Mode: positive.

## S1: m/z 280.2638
280.264;52 C18H34NO+ precursor
263.238;51 C18H31O+ (loss of NH3)
245.226;55 C18H29+ (loss of H2O + NH3)
161.133;20
153.091;30
149.023;19
147.117;22 C11H15+
135.117;25 C10H15+
133.101;32 C10H13+
126.092;50 C7H12NO+
123.117;38 C9H15+
121.101;28 C9H13+
119.085;24 C9H11+
114.091;25 C6H12NO+
109.101;71 C8H13+
107.086;33 C8H11+
105.070;21 C8H9+
97.101;36 C7H13+
95.086;100 C7H11+
93.070;28 C7H9+
83.086;48 C6H11+
81.070;88 C6H9+
Call: Ion formula C18H34NO+; adduct and structure open. RT 10.6 min.

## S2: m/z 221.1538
221.154;100 C14H21O2+ precursor
203.143;12 C14H19O+ (loss of H2O)
193.159;31 C13H21O+ (loss of CO)
185.133;5 C14H17+ (loss of 2 H2O)
179.143;7 C12H19O+ (loss of C2H2O)
173.133;2 C13H17+ (loss of CH4O2)
165.091;27 C10H13O2+ (loss of C4H8)
163.112;3 C11H15O+ (loss of C3H6O)
161.133;5 C12H17+ (loss of C2H4O2)
153.091;24 C9H13O2+ (loss of C5H8)
147.080;4 C10H11O+ (loss of C4H10O)
137.096;4 C9H13O+ (loss of C5H8O)
135.117;3 C10H15+ (loss of C4H6O2)
135.081;3 C9H11O+ (loss of C5H10O)
133.101;3 C10H13+ (loss of C4H8O2)
123.081;10 C8H11O+ (loss of C6H10O)
121.101;3 C9H13+
119.086;6 C9H11+
109.101;4 C8H13+
107.086;10 C8H11+
105.070;2 C8H9+
95.086;3 C7H11+
Call: Ion formula C14H21O2+; adduct and structure open. RT 10.6 min.

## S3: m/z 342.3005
311.293;6
307.263;7 C20H35O2+ (loss of H2O + NH3)
297.131;7
293.212;8
275.200;7
247.207;6 C17H27O+ (loss of C3H13NO2)
242.211;24 C14H28NO2+
189.164;8
163.076;5
161.133;6 C12H17+
147.117;6 C11H15+
137.132;5 C10H17+
137.096;7 C9H13O+
133.101;7 C10H13+
126.091;100
121.101;6 C9H13+
109.101;12 C8H13+
98.097;51
95.086;15 C7H11+
83.086;7 C6H11+
81.070;8 C6H9+
80.948;6
Call: Ion formula C20H40NO3+; adduct and structure open. RT 10.6 min.

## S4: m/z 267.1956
267.196;100 C16H27O3+ precursor
249.186;32 C16H25O2+ (loss of H2O)
235.169;72 C15H23O2+ (loss of CH4O)
235.112;53
207.175;41 C14H23O+ (loss of C2H4O2)
175.148;54 C13H19+ (loss of C3H8O3)
151.076;92 C9H11O2+
133.101;48 C10H13+
125.060;38 C7H9O2+
121.101;37 C9H13+
119.086;45 C9H11+
111.044;47 C6H7O2+
109.101;28 C8H13+
107.086;47 C8H11+
105.070;39 C8H9+
98.984;68
95.086;69 C7H11+
93.070;71 C7H9+
91.054;33 C7H7+
83.049;37 C5H7O+
81.070;70 C6H9+
79.055;38 C6H7+
Call: Ion formula C16H27O3+; adduct and structure open. RT 10.6 min.

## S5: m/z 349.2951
349.295;10 C19H41O5+ precursor
195.123;25 C8H19O5+
177.112;6
151.097;5 C6H15O4+
133.086;43
117.091;2
107.070;5 C4H11O3+
99.117;4
97.101;4 C7H13+
89.060;100
87.044;3
85.101;43 C6H13+
83.086;4 C6H11+
Call: Ion formula C19H41O5+; adduct and structure open. RT 10.7 min.

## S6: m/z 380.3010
363.311;82
267.196;53 C16H27O3+
263.122;27
235.170;18
215.164;13
213.149;20
209.102;17 C8H17O6+
205.080;12
199.133;25 C11H19O3+
195.123;71 C8H19O5+
191.091;20 C8H15O5+
177.113;12 C8H17O4+
163.097;41 C7H15O4+
156.102;15 C8H14NO2+
147.044;10
133.086;45 C6H13O3+
107.071;9 C4H11O3+
103.075;10 C5H11O2+
103.039;39 C4H7O3+
89.060;100 C4H9O2+
87.044;52 C4H7O2+
85.101;44 C6H13+
Call: C19H42NO6+; most likely C19H38O6 as [M+NH4]+. No structure assigned. Class: Carboxylic acids and derivatives. RT 10.7 min.
Chance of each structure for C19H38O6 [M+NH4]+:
2-[2-[2-(2-undecoxyethoxy)ethoxy]ethoxy]acetic acid, CCCCCCCCCCCOCCOCCOCCOCC(=O)O (0.11)
other (0.89)

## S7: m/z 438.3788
438.376;30 C23H52NO6+ precursor
393.322;94 C21H45O6+ (loss of C2H7N)
349.296;3
287.258;6
243.232;10
239.149;43 C10H23O6+
227.200;3
199.205;3
195.123;4 C8H19O5+
177.112;14
155.180;3
151.097;6 C6H15O4+
133.086;73
107.071;2
99.117;3
99.044;3
97.101;4
89.060;100
85.101;16 C6H13+
83.086;2
Call: C23H52NO6+; most likely C23H48O6 as [M+NH4]+. No structure assigned. RT 10.7 min.
Chance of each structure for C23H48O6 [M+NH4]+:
2-[2-[2-[2-(2-tridecoxyethoxy)ethoxy]ethoxy]ethoxy]ethanol, CCCCCCCCCCCCCOCCOCCOCCOCCOCCO (0.44)
other (0.56)

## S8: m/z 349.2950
349.294;5 C19H41O5+ precursor
195.123;28 C8H19O5+
177.112;7
151.097;7 C6H15O4+
133.086;38
107.070;6 C4H11O3+
89.060;100
85.101;16 C6H13+
83.086;2
Call: Ion formula C19H41O5+; adduct and structure open. RT 10.8 min.

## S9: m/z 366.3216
349.295;40 C19H41O5+ (loss of NH3)
243.232;4
195.123;54 C8H19O5+
177.112;10
151.097;8 C6H15O4+
133.086;46
107.070;6 C4H11O3+
97.101;2
89.060;100
85.101;18 C6H13+
Call: C19H44NO5+; most likely C19H40O5 as [M+NH4]+. No structure assigned. Class: Organooxygen compounds. RT 10.8 min.
Chance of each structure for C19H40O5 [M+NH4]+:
2-[2-[2-(2-undecoxyethoxy)ethoxy]ethoxy]ethanol, CCCCCCCCCCCOCCOCCOCCOCCO (0.49)
other (0.51)

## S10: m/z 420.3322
303.217;13 C16H31O5+
227.164;22 C13H23O3+
213.149;100 C12H21O3+
199.133;5 C11H19O3+
185.117;6 C10H17O3+
173.118;6 C9H17O3+
155.107;4 C9H15O2+
109.101;11 C8H13+
95.086;3
83.086;2
81.070;2
Call: C22H46NO6+; most likely C22H42O6 as [M+NH4]+. No structure assigned. RT 10.8 min.

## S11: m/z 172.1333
172.133;7 C9H18NO2+ precursor
155.107;19 C9H15O2+ (loss of NH3)
137.097;7 C9H13O+ (loss of H2O + NH3)
130.061;7
126.103;8
119.086;10 C9H11+ (loss of 2 H2O + NH3)
111.081;4
109.101;100 C8H13+ (loss of CH5NO2)
101.116;15
100.112;13
95.085;8 C7H11+ (loss of C2H7NO2)
93.070;3
91.054;4
85.065;2
83.086;5 C6H11+ (loss of C3H7NO2)
81.070;4 C6H9+ (loss of C3H9NO2)
Call: Ion formula C9H18NO2+; adduct and structure open. RT 10.8 min.

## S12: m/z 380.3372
363.311;25 C20H43O5+ (loss of NH3)
287.258;7 C17H35O3+ (loss of C3H11NO2)
229.217;9
195.123;27 C8H19O5+
177.113;3
154.123;4 C9H16NO+
151.097;3
147.101;3
133.086;18
131.107;10 C7H15O2+
107.070;4 C4H11O3+
99.117;2
97.101;2
89.060;100
87.044;6 C4H7O2+
85.101;25 C6H13+
83.086;5 C6H11+
Call: 3,6,9,12-Tetraoxatetracosan-1-ol, CCCCCCCCCCCCOCCOCCOCCOCCO or a close isomer (C20H42O5, [M+NH4]+). RT 10.9 min.
Chance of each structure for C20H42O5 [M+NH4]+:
3,6,9,12-Tetraoxatetracosan-1-ol, CCCCCCCCCCCCOCCOCCOCCOCCO (0.33)
CCCCCCCCCCOCCOCCOCC(C)OCC(C)O (in silico) (0.07)
other (0.60)

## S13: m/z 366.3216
349.295;37 C19H41O5+ (loss of NH3)
266.211;7
243.232;3
195.123;51 C8H19O5+
177.112;9
151.097;7 C6H15O4+
133.086;44
107.070;6 C4H11O3+
97.101;2
89.060;100
85.101;17 C6H13+
Call: C19H44NO5+; most likely C19H40O5 as [M+NH4]+. No structure assigned. RT 10.9 min.
Chance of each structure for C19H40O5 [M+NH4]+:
2-[2-[2-(2-undecoxyethoxy)ethoxy]ethoxy]ethanol, CCCCCCCCCCCOCCOCCOCCOCCO (0.49)
other (0.51)

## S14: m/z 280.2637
280.264;52 C18H34NO+ precursor
263.237;69 C18H31O+ (loss of NH3)
245.227;76 C18H29+ (loss of H2O + NH3)
163.148;17 C12H19+
161.133;23
149.132;20 C11H17+
147.117;26 C11H15+
137.133;17 C10H17+
135.117;20 C10H15+
133.101;34 C10H13+
123.117;38 C9H15+
121.101;28 C9H13+
119.086;21 C9H11+
109.101;60 C8H13+
107.086;21 C8H11+
100.076;20 C5H10NO+
97.101;33 C7H13+
95.086;100 C7H11+
93.070;26 C7H9+
83.086;39 C6H11+
81.070;81 C6H9+
79.054;17 C6H7+
Call: Ion formula C18H34NO+; adduct and structure open. RT 10.9 min.

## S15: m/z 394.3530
394.349;3 C21H48NO5+ precursor
377.327;68 C21H45O5+ (loss of NH3)
281.211;7
249.185;5
221.155;2
195.123;94 C8H19O5+
177.112;11
151.097;7 C6H15O4+
149.024;6
133.086;53
113.132;2
113.060;4 C6H9O2+
111.117;2
107.071;6 C4H11O3+
99.117;3
96.053;2
95.049;5 C6H7O+
89.060;100
87.044;3
85.101;42 C6H13+
85.065;5 C5H9O+
81.070;2
Call: C21H48NO5+; most likely C21H44O5 as [M+NH4]+. No structure assigned. RT 11.0 min.
Chance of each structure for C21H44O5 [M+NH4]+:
2-[2-[2-(2-tridecoxyethoxy)ethoxy]ethoxy]ethanol, CCCCCCCCCCCCCOCCOCCOCCOCCO (0.13)
2-[2-[2-(2-tridecan-7-yloxyethoxy)ethoxy]ethoxy]ethanol, CCCCCCC(CCCCCC)OCCOCCOCCOCCO (0.06)
CCCCCCCCCCCC(C)OCCOCCOCCOCCO (in silico) (0.04)
other (0.77)

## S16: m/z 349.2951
249.185;43
249.147;5
231.175;7
221.154;5
195.123;34 C8H19O5+
177.127;4 C12H17O+
177.113;8
173.133;7 C13H17+
151.095;4
145.100;4 C11H13+
135.117;4 C10H15+
133.102;6 C10H13+
133.086;45
121.101;8 C9H13+
119.086;11 C9H11+
109.101;9 C8H13+
107.070;7 C4H11O3+
97.101;6 C7H13+
89.060;100
85.101;23 C6H13+
83.086;14 C6H11+
81.070;8 C6H9+
Call: C19H41O5+; most likely C19H40O5 as [M+H]+. No structure assigned. RT 11.0 min.
Chance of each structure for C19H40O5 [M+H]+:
2-[2-[2-(2-undecoxyethoxy)ethoxy]ethoxy]ethanol, CCCCCCCCCCCOCCOCCOCCOCCO (0.30)
2-[2-[2-[2-(3-methyldecoxy)ethoxy]ethoxy]ethoxy]ethanol, CCCCCCCC(C)CCOCCOCCOCCOCCO (0.06)
2-[2-[2-[2-(2-methyldecoxy)ethoxy]ethoxy]ethoxy]ethanol, CCCCCCCCC(C)COCCOCCOCCOCCO (0.05)
2-[2-[2-[2-(9-methyldecoxy)ethoxy]ethoxy]ethoxy]ethanol, CC(C)CCCCCCCCOCCOCCOCCOCCO (0.04)
2-[2-[2-[2-(4-methyldecoxy)ethoxy]ethoxy]ethoxy]ethanol, CCCCCCC(C)CCCOCCOCCOCCOCCO (0.03)
other (0.52)

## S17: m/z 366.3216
349.296;38 C19H41O5+ (loss of NH3)
243.233;3
195.123;51 C8H19O5+
177.112;11
173.118;2
151.097;8 C6H15O4+
133.086;44
107.070;7 C4H11O3+
99.117;2
97.101;3
89.060;100
87.044;2
85.101;16 C6H13+
Call: C19H44NO5+; most likely C19H40O5 as [M+NH4]+. No structure assigned. RT 11.0 min.
Chance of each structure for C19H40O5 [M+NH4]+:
2-[2-[2-(2-undecoxyethoxy)ethoxy]ethoxy]ethanol, CCCCCCCCCCCOCCOCCOCCOCCO (0.49)
other (0.51)

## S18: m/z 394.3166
377.328;9
243.233;4
223.118;23 C9H19O6+
195.123;19 C8H19O5+
191.092;2
177.113;3
163.097;6 C7H15O4+
161.081;2
151.097;2
147.102;2
133.086;14 C6H13O3+
117.055;100 C5H9O3+
113.060;4 C6H9O2+
103.075;3
101.060;3
95.049;4
89.060;33 C4H9O2+
87.044;4 C4H7O2+
85.101;11 C6H13+
Call: C20H44NO6+; most likely C20H40O6 as [M+NH4]+. No structure assigned. RT 11.1 min.
Chance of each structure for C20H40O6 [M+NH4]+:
CCCCCCCCCCCOCCOCCOCCOCC(=O)OC (in silico) (0.12)
other (0.88)

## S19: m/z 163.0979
163.098;93 C8H11N4+ precursor
146.071;3
140.082;19
136.087;35 C7H10N3+ (loss of HCN)
123.079;37 C6H9N3+•
122.071;100 C6H8N3+ (loss of C2H3N)
121.076;4
120.056;2
110.071;2
105.034;2
98.071;3
97.076;15 C5H9N2+ (loss of C3H2N2)
95.060;10 C5H7N2+ (loss of C3H4N2)
82.053;36
81.045;33 C4H5N2+ (loss of C4H6N2)
Call: Ion formula C8H11N4+; adduct and structure open. RT 11.1 min.

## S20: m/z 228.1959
228.198;11 C13H26NO2+ precursor
210.169;15
193.159;32 C13H21O+ (loss of H2O + NH3)
187.098;20
175.148;65 C13H19+ (loss of 2 H2O + NH3)
163.965;14
151.149;10 C11H19+ (loss of C2H7NO2)
147.117;10 C11H15+ (loss of C2H11NO2)
146.071;9
135.117;9 C10H15+ (loss of C3H11NO2)
133.101;18 C10H13+ (loss of C3H13NO2)
123.117;9 C9H15+
119.086;18 C9H11+
111.080;12 C7H11O+
109.101;53 C8H13+
101.115;23
100.112;22 C6H14N+
97.101;23 C7H13+
97.065;12 C6H9O+
95.086;100 C7H11+
83.086;32 C6H11+
81.070;39 C6H9+
Call: Ion formula C13H26NO2+; adduct and structure open. Class: Fatty Acyls. RT 11.1 min.

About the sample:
Source given for the study: environmental samples
Instrument: Q Exactive
Material: reef water dissolved organic matter
Setting: coral reef
Data set: Moorea2021 Diel PearlJam Recharge
